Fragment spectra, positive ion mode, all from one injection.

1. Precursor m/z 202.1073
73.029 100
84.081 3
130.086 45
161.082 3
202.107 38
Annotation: The ion is C9H16NO4+. Class: Carboxylic acids and derivatives. Estimated probability 0.99. Observed at 13.4 min.
Fragment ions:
73.029 C3H5O2+
130.086 C6H12NO2+ (C3H4O2 lost)
202.107 precursor

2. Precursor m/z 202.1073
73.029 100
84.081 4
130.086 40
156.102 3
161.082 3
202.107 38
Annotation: The ion is C9H16NO4+. Class: Carboxylic acids and derivatives. Estimated probability 0.99. Observed at 13.5 min.
Fragment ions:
73.029 C3H5O2+
84.081 C5H10N+
130.086 C6H12NO2+ (C3H4O2 lost)
202.107 precursor

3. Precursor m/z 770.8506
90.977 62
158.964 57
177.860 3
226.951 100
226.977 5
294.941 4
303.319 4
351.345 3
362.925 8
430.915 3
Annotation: Not annotated. Observed at 13.5 min.

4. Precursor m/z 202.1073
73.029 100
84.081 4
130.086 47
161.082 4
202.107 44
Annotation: The ion is C9H16NO4+. Class: Carboxylic acids and derivatives. Estimated probability 0.99. Observed at 13.6 min.
Fragment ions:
73.029 C3H5O2+
130.086 C6H12NO2+ (C3H4O2 lost)
161.082 C7H13O4+ (C2H3N lost)
202.107 precursor

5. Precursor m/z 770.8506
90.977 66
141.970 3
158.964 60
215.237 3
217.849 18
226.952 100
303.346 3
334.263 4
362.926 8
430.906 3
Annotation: No annotation. Observed at 13.6 min.

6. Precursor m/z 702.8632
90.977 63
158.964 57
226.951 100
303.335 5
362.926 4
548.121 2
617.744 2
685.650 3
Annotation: Unassigned. Observed at 13.6 min.

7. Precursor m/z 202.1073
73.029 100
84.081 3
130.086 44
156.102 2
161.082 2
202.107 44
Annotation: The ion is C9H16NO4+. Class: Carboxylic acids and derivatives. Estimated probability 0.99. Observed at 13.7 min.
Fragment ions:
73.029 C3H5O2+
130.086 C6H12NO2+ (C3H4O2 lost)
202.107 precursor

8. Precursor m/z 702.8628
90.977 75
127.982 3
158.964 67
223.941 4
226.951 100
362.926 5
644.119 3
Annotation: No confident match or formula. Observed at 13.7 min.

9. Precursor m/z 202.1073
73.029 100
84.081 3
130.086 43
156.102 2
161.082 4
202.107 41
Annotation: The ion is C9H16NO4+. Class: Carboxylic acids and derivatives. Estimated probability 0.99. Observed at 13.8 min.
Fragment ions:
73.029 C3H5O2+
130.086 C6H12NO2+ (C3H4O2 lost)
202.107 precursor

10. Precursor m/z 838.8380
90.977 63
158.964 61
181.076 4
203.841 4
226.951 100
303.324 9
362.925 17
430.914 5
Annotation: Unassigned. Observed at 13.8 min.

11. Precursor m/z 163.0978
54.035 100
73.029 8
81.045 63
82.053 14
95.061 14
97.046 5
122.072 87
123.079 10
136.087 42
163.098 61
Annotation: The ion is C8H11N4+. Estimated probability 1.00. Observed at 13.8 min.
Fragment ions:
54.035 C3H4N+
81.045 C4H5N2+ (C4H6N2 lost)
95.061 C5H7N2+ (C3H4N2 lost)
122.072 C6H8N3+ (C2H3N lost)
123.079 C6H9N3+•
136.087 C7H10N3+ (HCN lost)
163.098 precursor

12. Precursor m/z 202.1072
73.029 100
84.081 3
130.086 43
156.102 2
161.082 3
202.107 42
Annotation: The ion is C9H16NO4+. Class: Carboxylic acids and derivatives. Estimated probability 0.99. Observed at 13.8 min.
Fragment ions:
73.029 C3H5O2+
130.086 C6H12NO2+ (C3H4O2 lost)
202.107 precursor

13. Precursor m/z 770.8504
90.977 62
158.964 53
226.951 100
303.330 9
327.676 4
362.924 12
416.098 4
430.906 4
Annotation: No confident match or formula. Observed at 13.8 min.

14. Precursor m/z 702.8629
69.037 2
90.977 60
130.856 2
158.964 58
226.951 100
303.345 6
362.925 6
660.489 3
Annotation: No confident match or formula. Observed at 13.9 min.

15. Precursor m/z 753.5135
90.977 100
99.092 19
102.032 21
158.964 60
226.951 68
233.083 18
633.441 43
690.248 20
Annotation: Unknown. Observed at 14.0 min.

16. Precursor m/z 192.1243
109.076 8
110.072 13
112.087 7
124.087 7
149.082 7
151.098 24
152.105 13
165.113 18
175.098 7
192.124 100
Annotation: The ion is C9H14N5+. Estimated probability 1.00. Observed at 14.0 min.
Fragment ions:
109.076 C6H9N2+ (C3H5N3 lost)
110.072 C5H8N3+ (C4H6N2 lost)
112.087 C5H10N3+ (C4H4N2 lost)
124.087 C6H10N3+ (C3H4N2 lost)
149.082 C7H9N4+ (C2H5N lost)
151.098 C7H11N4+ (C2H3N lost)
152.105 C7H12N4+•
165.113 C8H13N4+ (HCN lost)
175.098 C9H11N4+ (NH3 lost)
192.124 precursor

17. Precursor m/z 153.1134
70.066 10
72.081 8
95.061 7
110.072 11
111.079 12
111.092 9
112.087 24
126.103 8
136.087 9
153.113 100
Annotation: The ion is C7H13N4+. Estimated probability 0.99. Observed at 14.0 min.
Fragment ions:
70.066 C4H8N+ (C3H5N3 lost)
72.081 C4H10N+ (C3H3N3 lost)
95.061 C5H7N2+ (C2H6N2 lost)
110.072 C5H8N3+ (C2H5N lost)
111.092 C6H11N2+ (CH2N2 lost)
112.087 C5H10N3+ (C2H3N lost)
126.103 C6H12N3+ (HCN lost)
136.087 C7H10N3+ (NH3 lost)
153.113 precursor

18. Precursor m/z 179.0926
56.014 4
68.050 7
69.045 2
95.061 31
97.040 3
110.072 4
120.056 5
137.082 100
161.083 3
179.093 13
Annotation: The ion is C8H11N4O+. Estimated probability 1.00. Observed at 14.1 min.
Fragment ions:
68.050 C4H6N+
95.061 C5H7N2+ (C3H4N2O lost)
120.056 C6H6N3+ (C2H5NO lost)
137.082 C6H9N4+ (C2H2O lost)
179.093 precursor

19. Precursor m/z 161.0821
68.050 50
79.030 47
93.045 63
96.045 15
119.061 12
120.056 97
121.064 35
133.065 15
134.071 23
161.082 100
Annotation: The ion is C8H9N4+. Estimated probability 1.00. Observed at 14.1 min.
Fragment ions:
68.050 C4H6N+ (C4H3N3 lost)
79.030 C4H3N2+ (C4H6N2 lost)
93.045 C5H5N2+ (C3H4N2 lost)
119.061 C7H7N2+ (CH2N2 lost)
120.056 C6H6N3+ (C2H3N lost)
121.064 C6H7N3+•
134.071 C7H8N3+ (HCN lost)
161.082 precursor

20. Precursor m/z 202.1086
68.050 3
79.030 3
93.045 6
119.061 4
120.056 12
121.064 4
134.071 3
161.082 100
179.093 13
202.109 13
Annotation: The ion is C10H12N5+. Estimated probability 0.99. Observed at 14.1 min.
Fragment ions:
93.045 C5H5N2+
120.056 C6H6N3+ (C4H6N2 lost)
161.082 C8H9N4+ (C2H3N lost)
202.109 precursor

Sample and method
Source given for the study: environmental samples
Instrument: Q Exactive HF
Preparation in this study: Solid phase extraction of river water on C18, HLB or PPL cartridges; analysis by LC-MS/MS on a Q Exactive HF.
Sample: extract: PPL solid phase extraction; material: river water dissolved organic matter
Title: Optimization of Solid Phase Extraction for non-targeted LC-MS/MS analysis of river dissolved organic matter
